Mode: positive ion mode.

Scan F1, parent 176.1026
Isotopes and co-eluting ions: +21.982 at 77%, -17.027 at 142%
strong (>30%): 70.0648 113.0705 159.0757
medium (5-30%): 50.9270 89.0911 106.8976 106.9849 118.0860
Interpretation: [M+H]+ of C6H13N3O3: Citrulline, NC(=O)NCCCC(N)C(=O)O. Likely class: Carboxylic acids and derivatives. Confidence 0.92. RT 663 s. CE 35.
Peak assignments: 70.0648 = C4H8N+ (loss of C2H6N2O3); 113.0705 = C5H9N2O+ (loss of CH5NO2); 118.0860 = C5H12NO2+ (piece *CCCC(N)C(=O)O); 159.0757 = C6H11N2O3+ (loss of NH3)
Possible structures for C6H13N3O3 [M+H]+ (probability): 0.92 Citrulline, NC(=O)NCCCC(N)C(=O)O; 0.08 none of these

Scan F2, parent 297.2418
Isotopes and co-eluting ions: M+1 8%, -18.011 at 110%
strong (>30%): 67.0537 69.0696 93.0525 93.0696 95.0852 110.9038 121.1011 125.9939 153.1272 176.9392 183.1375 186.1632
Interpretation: The ion is C18H33O3+. Confidence 0.94. RT 695 s. CE 35.
Peak assignments: 67.0537 = C5H7+; 69.0696 = C5H9+; 93.0696 = C7H9+; 95.0852 = C7H11+; 121.1011 = C9H13+ (loss of C9H20O3); 153.1272 = C10H17O+ (loss of C8H16O2); 183.1375 = C11H19O2+ (loss of C7H14O)

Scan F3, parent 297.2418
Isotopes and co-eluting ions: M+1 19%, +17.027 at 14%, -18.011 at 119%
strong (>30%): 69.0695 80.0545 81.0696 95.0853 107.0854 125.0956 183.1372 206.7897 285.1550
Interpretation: The ion is C18H33O3+. Likely class: Fatty Acyls. Confidence 1.00. RT 669 s. CE 35.
Peak assignments: 69.0695 = C5H9+; 81.0696 = C6H9+; 95.0853 = C7H11+; 107.0854 = C8H11+ (loss of C10H22O3); 125.0956 = C8H13O+ (loss of C10H20O2); 183.1372 = C11H19O2+ (loss of C7H14O)

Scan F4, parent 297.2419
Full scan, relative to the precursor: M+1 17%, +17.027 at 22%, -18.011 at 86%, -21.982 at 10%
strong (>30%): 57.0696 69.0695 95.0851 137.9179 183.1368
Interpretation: The ion is C18H33O3+. Confidence 1.00. RT 652 s. CE 35.
Peak assignments: 57.0696 = C4H9+; 69.0695 = C5H9+; 95.0851 = C7H11+; 183.1368 = C11H19O2+ (loss of C7H14O)

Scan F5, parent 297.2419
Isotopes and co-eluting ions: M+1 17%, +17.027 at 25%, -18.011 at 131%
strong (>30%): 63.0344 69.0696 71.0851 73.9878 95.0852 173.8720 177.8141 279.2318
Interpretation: The ion is C18H33O3+. Confidence 0.94. RT 692 s. CE 35.
Peak assignments: 69.0696 = C5H9+; 71.0851 = C5H11+; 95.0852 = C7H11+; 279.2318 = C18H31O2+ (loss of H2O)
Possible structures for C18H32O3 [M+H]+ (probability): 0.12 Pseudopyronine b, CCCCCCCC1CC(O)=C(CCCCCC)C(=O)O1; 0.88 none of these

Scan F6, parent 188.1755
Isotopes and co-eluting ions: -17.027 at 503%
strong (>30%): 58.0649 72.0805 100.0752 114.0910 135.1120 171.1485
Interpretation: Level 2: N1-Acetylspermidine | C9H21N3O | [M+H]+ | CC(=O)NCCCNCCCCN. Class: Carboximidic acids and derivatives. RT 654 s. CE 35.
Peak assignments: 58.0649 = C3H8N+ (loss of C6H14N2O); 72.0805 = C4H10N+ (piece *CCCCN); 100.0752 = C5H10NO+ (piece *CCCNC(C)=O); 114.0910 = C6H12NO+ (loss of C3H10N2); 171.1485 = C9H19N2O+ (loss of NH3)

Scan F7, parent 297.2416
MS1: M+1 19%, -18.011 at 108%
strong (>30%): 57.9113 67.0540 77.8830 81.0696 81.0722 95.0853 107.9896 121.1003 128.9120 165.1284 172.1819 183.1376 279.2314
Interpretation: The ion is C18H33O3+. Confidence 0.97. RT 662 s. CE 35.
Peak assignments: 67.0540 = C5H7+; 81.0696 = C6H9+; 95.0853 = C7H11+; 121.1003 = C9H13+ (loss of C9H20O3); 183.1376 = C11H19O2+ (loss of C7H14O); 279.2314 = C18H31O2+ (loss of H2O)

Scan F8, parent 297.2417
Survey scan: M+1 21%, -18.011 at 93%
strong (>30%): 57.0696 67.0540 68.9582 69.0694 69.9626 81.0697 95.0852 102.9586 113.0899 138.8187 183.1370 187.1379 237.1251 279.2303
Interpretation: The ion is C18H33O3+. Confidence 0.97. RT 689 s. CE 35.
Peak assignments: 57.0696 = C4H9+; 67.0540 = C5H7+; 69.0694 = C5H9+; 81.0697 = C6H9+; 95.0852 = C7H11+; 183.1370 = C11H19O2+ (loss of C7H14O); 279.2303 = C18H31O2+ (loss of H2O)

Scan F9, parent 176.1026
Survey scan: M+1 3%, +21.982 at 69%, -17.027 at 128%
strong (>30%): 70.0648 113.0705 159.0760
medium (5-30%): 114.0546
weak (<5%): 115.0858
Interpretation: Putatively Citrulline (C6H13N3O3, [M+H]+): N=C(O)NCCCC(N)C(=O)O. Compound class: Organic acids and derivatives > Carboxylic acids and derivatives. RT 659 s. CE 35.
Peak assignments: 70.0648 = C4H8N+ (loss of C2H6N2O3); 113.0705 = C5H9N2O+ (loss of CH5NO2); 114.0546 = C5H8NO2+ (loss of CH6N2O); 115.0858 = C5H11N2O+ (loss of CH3NO2); 159.0760 = C6H11N2O3+ (loss of NH3)

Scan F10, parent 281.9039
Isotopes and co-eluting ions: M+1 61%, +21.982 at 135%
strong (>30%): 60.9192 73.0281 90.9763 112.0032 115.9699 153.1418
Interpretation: Unknown. RT 685 s. CE 35.

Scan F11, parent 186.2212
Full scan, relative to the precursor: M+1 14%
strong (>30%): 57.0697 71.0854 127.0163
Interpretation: The ion is C12H28N+. Likely class: Organonitrogen compounds. Confidence 1.00. RT 702 s. CE 35.
Peak assignments: 57.0697 = C4H9+ (loss of C8H19N); 71.0854 = C5H11+ (loss of C7H17N)

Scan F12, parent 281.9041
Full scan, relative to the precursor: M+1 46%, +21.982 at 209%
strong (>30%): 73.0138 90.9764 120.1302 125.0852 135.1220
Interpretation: No annotation. RT 670 s. CE 35.

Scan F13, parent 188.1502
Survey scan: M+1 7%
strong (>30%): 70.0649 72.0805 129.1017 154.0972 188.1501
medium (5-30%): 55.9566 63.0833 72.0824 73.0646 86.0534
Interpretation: C7H18N5O+; most likely C7H17N5O as [M+H]+. No structure assigned. Confidence 0.92. RT 672 s. CE 35.
Peak assignments: 70.0649 = C4H8N+ (loss of C3H10N4O); 72.0805 = C4H10N+ (loss of C3H8N4O); 73.0646 = C4H9O+ (loss of C3H9N5); 129.1017 = C6H13N2O+ (loss of CH5N3); 188.1501 = C7H18N5O+ (precursor)
Possible structures for C7H17N5O [M+H]+ (probability): 0.06 N=C(N)NCCCCNC(=O)CN (in silico); 0.05 N=C(N)NCC(=O)NCCCCN (in silico); 0.89 none of these

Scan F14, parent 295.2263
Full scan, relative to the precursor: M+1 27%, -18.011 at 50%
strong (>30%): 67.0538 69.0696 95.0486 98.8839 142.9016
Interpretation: The ion is C18H31O3+. Confidence 0.92. RT 656 s. CE 35.
Peak assignments: 67.0538 = C5H7+; 69.0696 = C5H9+; 95.0486 = C6H7O+
Possible structures for C18H30O3 [M+H]+ (probability): 0.34 8-(5-hexylfuran-2-yl)octanoic acid, CCCCCCc1ccc(CCCCCCCC(=O)O)o1; 0.05 5-Butyl-3-methyl-2-furannonanoic acid, CCCCc1cc(C)c(CCCCCCCCC(=O)O)o1; 0.03 11-[4-(hydroxymethyl)phenoxy]undecan-1-ol, OCCCCCCCCCCCOc1ccc(CO)cc1; 0.58 none of these

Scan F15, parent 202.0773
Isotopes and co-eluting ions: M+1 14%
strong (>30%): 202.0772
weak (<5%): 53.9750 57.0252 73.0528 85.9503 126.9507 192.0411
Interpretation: Unassigned. RT 674 s. CE 35.

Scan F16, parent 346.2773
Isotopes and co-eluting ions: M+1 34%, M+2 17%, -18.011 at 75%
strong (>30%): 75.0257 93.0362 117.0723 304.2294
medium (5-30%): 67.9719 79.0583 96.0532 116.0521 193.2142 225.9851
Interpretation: Unassigned. RT 663 s. CE 35.

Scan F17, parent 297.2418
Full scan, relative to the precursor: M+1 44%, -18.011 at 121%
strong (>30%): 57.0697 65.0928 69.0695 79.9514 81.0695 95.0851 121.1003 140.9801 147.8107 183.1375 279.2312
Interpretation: The ion is C18H33O3+. Confidence 1.00. RT 698 s. CE 35.
Peak assignments: 57.0697 = C4H9+; 69.0695 = C5H9+; 81.0695 = C6H9+; 95.0851 = C7H11+; 121.1003 = C9H13+ (loss of C9H20O3); 183.1375 = C11H19O2+ (loss of C7H14O); 279.2312 = C18H31O2+ (loss of H2O)

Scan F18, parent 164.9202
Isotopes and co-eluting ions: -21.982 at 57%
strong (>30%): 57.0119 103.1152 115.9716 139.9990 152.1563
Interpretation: No annotation. RT 692 s. CE 35.

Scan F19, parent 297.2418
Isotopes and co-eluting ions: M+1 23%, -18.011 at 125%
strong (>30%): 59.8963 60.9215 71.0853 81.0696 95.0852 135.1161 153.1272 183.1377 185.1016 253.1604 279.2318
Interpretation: The ion is C18H33O3+. Confidence 0.94. RT 655 s. CE 35.
Peak assignments: 71.0853 = C5H11+; 81.0696 = C6H9+; 95.0852 = C7H11+; 135.1161 = C10H15+ (loss of C8H18O3); 153.1272 = C10H17O+ (loss of C8H16O2); 183.1377 = C11H19O2+ (loss of C7H14O); 279.2318 = C18H31O2+ (loss of H2O)

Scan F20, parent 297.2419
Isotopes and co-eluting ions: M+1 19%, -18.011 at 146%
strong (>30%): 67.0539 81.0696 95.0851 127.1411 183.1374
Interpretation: The ion is C18H33O3+. Confidence 0.97. RT 685 s. CE 35.
Peak assignments: 67.0539 = C5H7+; 81.0696 = C6H9+; 95.0851 = C7H11+; 183.1374 = C11H19O2+ (loss of C7H14O)

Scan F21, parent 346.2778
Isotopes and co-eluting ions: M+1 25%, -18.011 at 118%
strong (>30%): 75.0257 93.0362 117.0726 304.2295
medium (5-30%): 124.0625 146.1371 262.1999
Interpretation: Unknown. RT 670 s. CE 35.

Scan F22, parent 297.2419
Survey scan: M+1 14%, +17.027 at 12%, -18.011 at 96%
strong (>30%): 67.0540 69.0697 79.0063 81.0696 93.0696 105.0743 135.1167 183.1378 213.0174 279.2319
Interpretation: The ion is C18H33O3+. Likely class: Fatty Acyls. Confidence 1.00. RT 673 s. CE 35.
Peak assignments: 67.0540 = C5H7+; 69.0697 = C5H9+; 81.0696 = C6H9+; 93.0696 = C7H9+; 135.1167 = C10H15+ (loss of C8H18O3); 183.1378 = C11H19O2+ (loss of C7H14O)

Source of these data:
Source: Homo sapiens
Acquired on: Obitrap ID-X Tribrid
Sample: material: tibial bone; clinical group: deceased body donor; time: 872 days post-mortem; method: HILIC, positive ESI, metabolomics; decomposition stage: Skeletonised
Title: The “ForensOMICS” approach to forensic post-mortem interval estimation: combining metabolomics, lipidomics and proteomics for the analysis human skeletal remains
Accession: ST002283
